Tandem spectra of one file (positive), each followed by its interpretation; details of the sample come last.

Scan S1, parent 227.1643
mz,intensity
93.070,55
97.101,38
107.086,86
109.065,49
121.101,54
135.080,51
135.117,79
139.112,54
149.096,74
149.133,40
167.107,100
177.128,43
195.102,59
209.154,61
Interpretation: The ion is C13H23O3+. Retention 8.5 min.
Peaks: 93.070 C7H9+ | 97.101 C7H13+ | 107.086 C8H11+ | 109.065 C7H9O+ | 121.101 C9H13+ | 135.117 C10H15+ | 139.112 C9H15O+ | 149.096 C10H13O+ | 149.133 C11H17+ | 167.107 C10H15O2+ | 177.128 C12H17O+ | 209.154 C13H21O2+

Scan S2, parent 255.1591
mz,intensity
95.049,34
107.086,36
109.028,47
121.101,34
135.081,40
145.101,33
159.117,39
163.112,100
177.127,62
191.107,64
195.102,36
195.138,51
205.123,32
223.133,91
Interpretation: Likely formula C14H22O4 ([M+H]+, ion C14H23O4+). Retention 8.5 min.
Peaks: 95.049 C6H7O+ | 107.086 C8H11+ | 109.028 C6H5O2+ | 121.101 C9H13+ | 135.081 C9H11O+ | 145.101 C11H13+ | 159.117 C12H15+ | 163.112 C11H15O+ | 177.127 C12H17O+ | 191.107 C12H15O2+ | 195.102 C11H15O3+ | 195.138 C12H19O2+ | 205.123 C13H17O2+ | 223.133 C13H19O3+

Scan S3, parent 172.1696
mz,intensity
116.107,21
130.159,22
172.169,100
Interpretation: Likely formula C10H21NO ([M+H]+, ion C10H22NO+). Likely class: Carboxylic acids and derivatives. Retention 8.5 min.
Ranked candidates for C10H21NO [M+H]+: N,N-Dibutylacetamide, CCCCN(CCCC)C(C)=O: 0.39 | not listed: 0.61
Peaks: 116.107 C6H14NO+ | 130.159 C8H20N+ | 172.169 C10H22NO+ precursor

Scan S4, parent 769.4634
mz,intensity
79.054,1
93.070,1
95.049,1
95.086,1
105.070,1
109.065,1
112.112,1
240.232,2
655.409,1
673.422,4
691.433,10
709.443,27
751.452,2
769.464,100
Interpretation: No confident match or formula. Retention 8.6 min.

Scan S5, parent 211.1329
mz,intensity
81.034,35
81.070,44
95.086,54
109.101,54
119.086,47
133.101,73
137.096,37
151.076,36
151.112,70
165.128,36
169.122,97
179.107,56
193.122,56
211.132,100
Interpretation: The ion is C12H19O3+. Retention 8.6 min.
Peaks: 81.034 C5H5O+ | 81.070 C6H9+ | 95.086 C7H11+ | 109.101 C8H13+ | 119.086 C9H11+ | 133.101 C10H13+ | 137.096 C9H13O+ | 151.076 C9H11O2+ | 151.112 C10H15O+ | 165.128 C11H17O+ | 169.122 C10H17O2+ | 179.107 C11H15O2+ | 193.122 C12H17O2+ | 211.132 C12H19O3+ precursor

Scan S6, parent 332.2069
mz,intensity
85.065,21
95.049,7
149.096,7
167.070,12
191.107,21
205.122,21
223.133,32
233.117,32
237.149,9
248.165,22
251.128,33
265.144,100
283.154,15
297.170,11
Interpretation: The ion is C16H30NO6+. Retention 8.6 min.
Peaks: 85.065 C5H9O+ | 95.049 C6H7O+ | 149.096 C10H13O+ | 167.070 C9H11O3+ | 205.122 C13H17O2+ | 223.133 C13H19O3+ | 233.117 C14H17O3+ | 237.149 C14H21O3+ | 248.165 C15H22NO2+ | 251.128 C14H19O4+ | 265.144 C15H21O4+ | 283.154 C15H23O5+ | 297.170 C16H25O5+

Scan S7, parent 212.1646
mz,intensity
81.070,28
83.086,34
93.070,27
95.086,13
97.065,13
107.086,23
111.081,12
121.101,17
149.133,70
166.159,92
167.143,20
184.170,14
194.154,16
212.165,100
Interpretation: The ion is C12H22NO2+. Retention 8.4 min.
Peaks: 81.070 C6H9+ | 83.086 C6H11+ | 93.070 C7H9+ | 95.086 C7H11+ | 97.065 C6H9O+ | 107.086 C8H11+ | 111.081 C7H11O+ | 121.101 C9H13+ | 149.133 C11H17+ | 166.159 C11H20N+ | 167.143 C11H19O+ | 184.170 C11H22NO+ | 194.154 C12H20NO+ | 212.165 C12H22NO2+ precursor

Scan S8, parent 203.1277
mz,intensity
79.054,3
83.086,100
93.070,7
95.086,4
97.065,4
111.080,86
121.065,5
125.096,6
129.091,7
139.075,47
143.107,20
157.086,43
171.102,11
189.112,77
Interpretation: Likely formula C10H18O4 ([M+H]+, ion C10H19O4+). Likely class: Fatty Acyls. Retention 8.4 min.
Ranked candidates for C10H18O4 [M+H]+: 8-ethoxy-8-oxooctanoic acid, CCOC(=O)CCCCCCC(=O)O: 0.18 | Dimethyl suberate, COC(=O)CCCCCCC(=O)OC: 0.13 | Sebacic acid, O=C(O)CCCCCCCCC(=O)O: 0.09 | COC(=O)CCCCCCCC(=O)O: 0.08 | not listed: 0.52
Peaks: 83.086 C6H11+ | 93.070 C7H9+ | 111.080 C7H11O+ | 121.065 C8H9O+ | 125.096 C8H13O+ | 129.091 C7H13O2+ | 139.075 C8H11O2+ | 143.107 C8H15O2+ | 157.086 C8H13O3+ | 171.102 C9H15O3+ | 189.112 C9H17O4+

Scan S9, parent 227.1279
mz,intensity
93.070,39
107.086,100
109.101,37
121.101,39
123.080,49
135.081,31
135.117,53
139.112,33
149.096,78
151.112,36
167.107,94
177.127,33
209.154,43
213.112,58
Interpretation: Likely formula C12H18O4 ([M+H]+, ion C12H19O4+). Retention 8.5 min.
Peaks: 93.070 C7H9+ | 107.086 C8H11+ | 109.101 C8H13+ | 121.101 C9H13+ | 123.080 C8H11O+ | 135.081 C9H11O+ | 135.117 C10H15+ | 139.112 C9H15O+ | 149.096 C10H13O+ | 151.112 C10H15O+ | 167.107 C10H15O2+ | 213.112 C11H17O4+

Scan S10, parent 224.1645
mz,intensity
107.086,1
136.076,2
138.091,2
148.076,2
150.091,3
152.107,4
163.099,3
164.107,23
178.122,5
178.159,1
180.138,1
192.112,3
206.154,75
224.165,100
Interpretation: The ion is C13H22NO2+. Retention 8.4 min.
Peaks: 152.107 C9H14NO+ | 164.107 C10H14NO+ | 178.122 C11H16NO+ | 206.154 C13H20NO+ | 224.165 C13H22NO2+ precursor

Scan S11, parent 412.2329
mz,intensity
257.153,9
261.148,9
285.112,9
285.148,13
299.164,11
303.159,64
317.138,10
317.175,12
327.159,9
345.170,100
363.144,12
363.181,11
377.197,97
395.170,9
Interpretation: Likely formula C21H30O7 ([M+NH4]+, ion C21H34NO7+). Retention 8.4 min.
Peaks: 261.148 C16H21O3+ | 285.148 C18H21O3+ | 299.164 C19H23O3+ | 303.159 C18H23O4+ | 317.138 C18H21O5+ | 317.175 C19H25O4+ | 327.159 C20H23O4+ | 345.170 C20H25O5+ | 363.181 C20H27O6+ | 377.197 C21H29O6+

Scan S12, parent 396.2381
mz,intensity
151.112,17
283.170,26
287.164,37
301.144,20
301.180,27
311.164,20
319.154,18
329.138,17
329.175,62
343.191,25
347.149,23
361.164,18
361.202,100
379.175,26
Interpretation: Likely formula C21H30O6 ([M+NH4]+, ion C21H34NO6+). Retention 8.5 min.
Peaks: 151.112 C10H15O+ | 283.170 C19H23O2+ | 287.164 C18H23O3+ | 301.144 C18H21O4+ | 301.180 C19H25O3+ | 311.164 C20H23O3+ | 319.154 C18H23O5+ | 329.175 C20H25O4+ | 343.191 C21H27O4+ | 361.202 C21H29O5+

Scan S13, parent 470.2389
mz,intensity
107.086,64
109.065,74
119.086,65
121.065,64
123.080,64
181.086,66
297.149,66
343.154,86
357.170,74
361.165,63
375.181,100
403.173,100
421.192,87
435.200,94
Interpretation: Likely formula C23H32O9 ([M+NH4]+, ion C23H36NO9+). Retention 8.4 min.
Peaks: 107.086 C8H11+ | 109.065 C7H9O+ | 119.086 C9H11+ | 121.065 C8H9O+ | 123.080 C8H11O+ | 181.086 C10H13O3+ | 343.154 C20H23O5+ | 357.170 C21H25O5+ | 361.165 C20H25O6+ | 375.181 C21H27O6+

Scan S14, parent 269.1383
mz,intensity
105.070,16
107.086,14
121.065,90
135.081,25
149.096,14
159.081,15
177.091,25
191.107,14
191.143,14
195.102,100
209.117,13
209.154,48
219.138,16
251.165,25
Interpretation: Likely formula C14H20O5 ([M+H]+, ion C14H21O5+). Retention 8.4 min.
Peaks: 105.070 C8H9+ | 107.086 C8H11+ | 121.065 C8H9O+ | 135.081 C9H11O+ | 149.096 C10H13O+ | 159.081 C11H11O+ | 177.091 C11H13O2+ | 191.107 C12H15O2+ | 191.143 C13H19O+ | 195.102 C11H15O3+ | 209.117 C12H17O3+

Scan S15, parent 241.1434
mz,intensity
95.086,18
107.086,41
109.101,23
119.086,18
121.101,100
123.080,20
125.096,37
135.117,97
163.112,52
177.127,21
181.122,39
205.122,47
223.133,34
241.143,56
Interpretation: Likely formula C13H20O4 ([M+H]+, ion C13H21O4+). Retention 8.5 min.
Peaks: 95.086 C7H11+ | 107.086 C8H11+ | 109.101 C8H13+ | 119.086 C9H11+ | 121.101 C9H13+ | 123.080 C8H11O+ | 125.096 C8H13O+ | 135.117 C10H15+ | 163.112 C11H15O+ | 177.127 C12H17O+ | 181.122 C11H17O2+ | 205.122 C13H17O2+ | 223.133 C13H19O3+ | 241.143 C13H21O4+ precursor

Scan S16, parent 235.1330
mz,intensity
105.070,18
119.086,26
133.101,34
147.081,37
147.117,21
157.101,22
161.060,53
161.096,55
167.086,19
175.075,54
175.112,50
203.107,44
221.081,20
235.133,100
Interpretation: The ion is C14H19O3+. Retention 8.5 min.
Peaks: 105.070 C8H9+ | 119.086 C9H11+ | 133.101 C10H13+ | 147.081 C10H11O+ | 147.117 C11H15+ | 157.101 C12H13+ | 161.060 C10H9O2+ | 161.096 C11H13O+ | 167.086 C13H11+ | 175.075 C11H11O2+ | 175.112 C12H15O+ | 203.107 C13H15O2+ | 235.133 C14H19O3+ precursor

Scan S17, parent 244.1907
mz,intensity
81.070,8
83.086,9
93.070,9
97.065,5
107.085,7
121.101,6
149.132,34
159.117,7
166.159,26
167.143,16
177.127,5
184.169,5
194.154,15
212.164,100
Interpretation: Likely formula C13H25NO3 ([M+H]+, ion C13H26NO3+). Likely class: Fatty Acyls. Retention 8.4 min.
Peaks: 81.070 C6H9+ | 83.086 C6H11+ | 93.070 C7H9+ | 97.065 C6H9O+ | 107.085 C8H11+ | 121.101 C9H13+ | 149.132 C11H17+ | 159.117 C12H15+ | 166.159 C11H20N+ | 167.143 C11H19O+ | 177.127 C12H17O+ | 184.169 C11H22NO+ | 194.154 C12H20NO+ | 212.164 C12H22NO2+

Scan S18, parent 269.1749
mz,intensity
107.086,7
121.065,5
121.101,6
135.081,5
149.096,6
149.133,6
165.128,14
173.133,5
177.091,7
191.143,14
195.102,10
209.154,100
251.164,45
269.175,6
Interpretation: Likely formula C15H24O4 ([M+H]+, ion C15H25O4+). Retention 8.4 min.
Peaks: 107.086 C8H11+ | 121.065 C8H9O+ | 121.101 C9H13+ | 135.081 C9H11O+ | 149.096 C10H13O+ | 149.133 C11H17+ | 165.128 C11H17O+ | 173.133 C13H17+ | 191.143 C13H19O+ | 195.102 C11H15O3+ | 209.154 C13H21O2+ | 251.164 C15H23O3+ | 269.175 C15H25O4+ precursor

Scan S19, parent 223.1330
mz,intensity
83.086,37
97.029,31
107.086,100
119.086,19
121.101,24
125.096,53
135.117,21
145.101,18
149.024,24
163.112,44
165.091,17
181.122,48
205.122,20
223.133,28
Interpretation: The ion is C13H19O3+. Co-elutes with S15, which gives this ion as a fragment: possibly formed in the source. Retention 8.5 min.
Peaks: 83.086 C6H11+ | 97.029 C5H5O2+ | 107.086 C8H11+ | 119.086 C9H11+ | 121.101 C9H13+ | 125.096 C8H13O+ | 135.117 C10H15+ | 145.101 C11H13+ | 163.112 C11H15O+ | 165.091 C10H13O2+ | 181.122 C11H17O2+ | 205.122 C13H17O2+ | 223.133 C13H19O3+ precursor

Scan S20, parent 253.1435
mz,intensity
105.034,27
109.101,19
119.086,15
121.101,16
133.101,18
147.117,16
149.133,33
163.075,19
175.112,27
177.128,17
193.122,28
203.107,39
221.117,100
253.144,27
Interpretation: The ion is C14H21O4+. Retention 8.6 min.
Peaks: 105.034 C7H5O+ | 109.101 C8H13+ | 119.086 C9H11+ | 121.101 C9H13+ | 133.101 C10H13+ | 147.117 C11H15+ | 149.133 C11H17+ | 163.075 C10H11O2+ | 175.112 C12H15O+ | 177.128 C12H17O+ | 193.122 C12H17O2+ | 203.107 C13H15O2+ | 221.117 C13H17O3+ | 253.144 C14H21O4+ precursor

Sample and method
MS platform: Q Exactive
Study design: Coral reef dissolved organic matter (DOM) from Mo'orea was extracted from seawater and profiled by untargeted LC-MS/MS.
Run type: standard
Method: Q Exactive LC-MS/MS, PPL extract
Study: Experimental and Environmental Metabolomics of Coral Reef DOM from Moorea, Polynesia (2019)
